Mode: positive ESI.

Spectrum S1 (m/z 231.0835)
231.0832 (100, C8H16NaO6+ precursor), 177.0488 (8), 161.9604 (7), 158.9974 (9), 151.8348 (7), 144.9584 (14), 132.9583 (12), 129.0549 (30, C6H9O3+), 111.0445 (39, C6H7O2+), 111.0223 (6), 109.1015 (12), 101.0601 (17, C5H9O2+), 85.0289 (10, C4H5O2+), 72.9199 (8), 69.0340 (7, C4H5O+)
Assignment: C8H16NaO6+; most likely C8H16O6 as [M+Na]+. No structure assigned. Another ion of the same compound would help confirm this. Estimated probability 0.92. Retention time: 1.6 min.

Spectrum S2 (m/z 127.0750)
127.0751 (33, C7H11O2+ precursor), 109.1013 (84), 109.0650 (33, C7H9O+ (loss of H2O)), 109.0285 (98), 99.0807 (6, C6H11O+ (loss of CO)), 99.0036 (15), 90.9037 (6), 85.0653 (23, C5H9O+ (loss of C2H2O)), 85.0286 (20, C4H5O2+ (loss of C3H6)), 83.0858 (22, C6H11+ (loss of CO2)), 83.0494 (21, C5H7O+ (loss of C2H4O)), 82.0656 (22), 81.0703 (100, C6H9+ (loss of CH2O2)), 81.0340 (40, C5H5O+ (loss of C2H6O)), 80.9932 (10), 79.0548 (27, C6H7+ (loss of CH4O2)), 72.9376 (19), 71.0497 (15, C4H7O+ (loss of C3H4O)), 69.0705 (17, C5H9+ (loss of C2H2O2)), 69.0339 (7, C4H5O+ (loss of C3H6O)), 67.0548 (31, C5H7+ (loss of C2H4O2)), 55.0549 (13, C4H7+ (loss of C3H4O2))
Assignment: Composition C7H11O2+; not identified further. Estimated probability 0.99. Retention time: 2.2 min.

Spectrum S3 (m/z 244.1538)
227.0146 (7), 220.1622 (6), 209.1528 (9), 179.1827 (7), 153.1276 (6, C10H17O+ (loss of C2H5NO3)), 141.0907 (100, C8H13O2+), 135.1166 (7, C10H15+), 109.1015 (6, C8H13+), 107.0856 (7, C8H11+), 95.0860 (8, C7H11+), 93.0704 (9, C7H9+), 90.0238 (6), 87.0443 (23, C4H7O2+), 81.0705 (7, C6H9+), 78.0280 (6), 69.0341 (7, C4H5O+), 66.0361 (5), 55.0549 (14, C4H7+)
Assignment: C12H22NO4+; most likely C12H18O4 as [M+NH4]+. No structure assigned. Class: Carboxylic acids and derivatives. Estimated probability 0.94. Retention time: 2.9 min.
Chance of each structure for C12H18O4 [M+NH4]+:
- 20% 1,3-Butyleneglycol dimethacrylate, C=C(C)C(=O)OCCC(C)OC(=O)C(=C)C
- 17% Butane-1,4-diyl bis(2-methylprop-2-enoate), C=C(C)C(=O)OCCCCOC(=O)C(=C)C
- 63% none of these

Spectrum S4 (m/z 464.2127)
137.0595 (5, C8H9O2+), 122.0682 (6), 121.0647 (100, C8H9O+), 113.9376 (4), 93.0701 (7, C7H9+), 91.0546 (7, C7H7+), 85.0289 (24, C4H5O2+), 71.0497 (19, C4H7O+)
Assignment: C20H34NO11+; most likely C20H30O11 as [M+NH4]+. No structure assigned. Estimated probability 0.98. Retention time: 7.3 min.
Chance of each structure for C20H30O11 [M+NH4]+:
- 7% COc1ccccc1COC1OC(COC2OC(C)C(O)C(O)C2O)C(O)C(O)C1O (in silico)
- 6% CC1OC(OCC2OC(Oc3ccc(CCO)cc3)C(O)C(O)C2O)C(O)C(O)C1O
- 87% none of these

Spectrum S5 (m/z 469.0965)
453.3428 (13), 435.3320 (21), 322.2497 (7), 153.0179 (100, C7H5O4+)
Assignment: C20H21O13+; most likely C20H20O13 as [M+H]+. No structure assigned. Estimated probability 0.98. Retention time: 7.5 min.
Chance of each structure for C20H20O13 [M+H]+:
- 13% ginnalin A, O=C(OCC1OCC(OC(=O)c2cc(O)c(O)c(O)c2)C(O)C1O)c1cc(O)c(O)c(O)c1
- 87% none of these

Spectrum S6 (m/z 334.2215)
287.1629 (9), 261.0431 (5), 189.0903 (6), 167.0695 (8, C9H11O3+), 148.8110 (4), 145.0492 (6, C6H9O4+), 138.0632 (4), 137.1322 (67, C10H17+), 137.0598 (24, C8H9O2+), 127.0392 (7, C6H7O3+), 119.0853 (6, C9H11+), 99.0442 (5, C5H7O2+), 97.0286 (5, C5H5O2+), 95.0858 (8, C7H11+), 95.0496 (6, C6H7O+), 85.0288 (32, C4H5O2+), 82.0736 (5), 81.0703 (100, C6H9+)
Assignment: C16H32NO6+; most likely C16H28O6 as [M+NH4]+. No structure assigned. Estimated probability 0.92. Retention time: 8.0 min.
Chance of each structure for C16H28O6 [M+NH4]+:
- 8% linalool glucoside, C=CC(C)(CCC=C(C)C)OC1OC(CO)C(O)C(O)C1O
- 6% Geranyl beta-D-glucopyranoside, CC(C)=CCCC(C)=CCOC1OC(CO)C(O)C(O)C1O
- 86% none of these

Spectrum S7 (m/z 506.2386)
310.1514 (12), 309.1474 (100, C20H21O3+), 277.1223 (8, C19H17O2+), 145.0856 (18, C7H13O3+), 137.0596 (11, C8H9O2+), 127.0753 (7, C7H11O2+), 107.0494 (4, C7H7O+)
Assignment: C26H36NO9+; most likely C26H32O9 as [M+NH4]+. No structure assigned. Estimated probability 0.93. Retention time: 8.1 min.

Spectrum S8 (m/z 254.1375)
220.1054 (12), 219.1010 (100, C13H15O3+ (loss of H2O + NH3)), 175.0752 (42, C11H11O2+ (loss of C2H9NO2)), 133.1008 (6, C10H13+), 107.0856 (5, C8H11+), 105.0702 (4, C8H9+)
Assignment: C13H20NO4+; most likely C13H16O4 as [M+NH4]+. No structure assigned. Estimated probability 0.92. Retention time: 8.2 min.

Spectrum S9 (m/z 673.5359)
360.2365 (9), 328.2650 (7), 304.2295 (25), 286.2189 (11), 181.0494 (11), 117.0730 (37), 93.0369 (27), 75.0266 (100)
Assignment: No confident match or formula. Retention time: 8.2 min.

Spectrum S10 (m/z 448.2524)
413.2177 (21, C21H33O8+ (loss of H2O + NH3)), 402.6930 (5), 245.1380 (26, C12H21O5+), 243.1229 (18, C12H19O5+), 228.1306 (7), 227.1274 (100, C12H19O4+), 189.1125 (14, C9H17O4+), 187.0970 (9, C9H15O4+), 171.1014 (28, C9H15O3+), 169.0854 (9, C9H13O3+), 151.0753 (8, C9H11O2+), 149.0233 (4, C8H5O3+), 141.0910 (6, C8H13O2+), 125.0960 (5, C8H13O+), 123.0804 (25, C8H11O+), 109.1013 (5, C8H13+), 97.1013 (5, C7H13+), 95.0861 (7, C7H11+), 81.0702 (6, C6H9+)
Assignment: C21H38NO9+; most likely C21H34O9 as [M+NH4]+. No structure assigned. Estimated probability 0.91. Retention time: 8.4 min.

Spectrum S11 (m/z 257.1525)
257.1539 (62, C17H21O2+ precursor), 242.1302 (10), 240.1133 (9), 239.1435 (23, C17H19O+ (loss of H2O)), 239.1093 (41), 215.1439 (34, C15H19O+ (loss of C2H2O)), 215.1068 (32, C14H15O2+ (loss of C3H6)), 199.1115 (100, C14H15O+ (loss of C3H6O)), 197.1321 (11, C15H17+ (loss of C2H4O2)), 197.0959 (9, C14H13O+ (loss of C3H8O)), 187.1479 (40, C14H19+ (loss of C3H2O2)), 173.0958 (44, C12H13O+ (loss of C5H8O)), 171.1162 (51, C13H15+ (loss of C4H6O2)), 169.1017 (10, C13H13+ (loss of C4H8O2)), 164.0788 (7), 163.0751 (42, C10H11O2+ (loss of C7H10)), 123.0806 (12, C8H11O+), 105.0338 (30, C7H5O+), 95.0859 (12, C7H11+), 85.0652 (22, C5H9O+), 81.0704 (24, C6H9+), 57.0707 (7, C4H9+)
Assignment: Composition C17H21O2+; not identified further. Estimated probability 0.99. Retention time: 9.0 min.

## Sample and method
Organisms in the study include: Bacteria, Fungi
Acquired on: Q Exactive Plus
Preparation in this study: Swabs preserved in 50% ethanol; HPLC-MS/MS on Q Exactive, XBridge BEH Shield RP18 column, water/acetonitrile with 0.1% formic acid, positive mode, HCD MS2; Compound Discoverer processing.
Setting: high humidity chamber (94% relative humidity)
Material: building material coupon swab
Data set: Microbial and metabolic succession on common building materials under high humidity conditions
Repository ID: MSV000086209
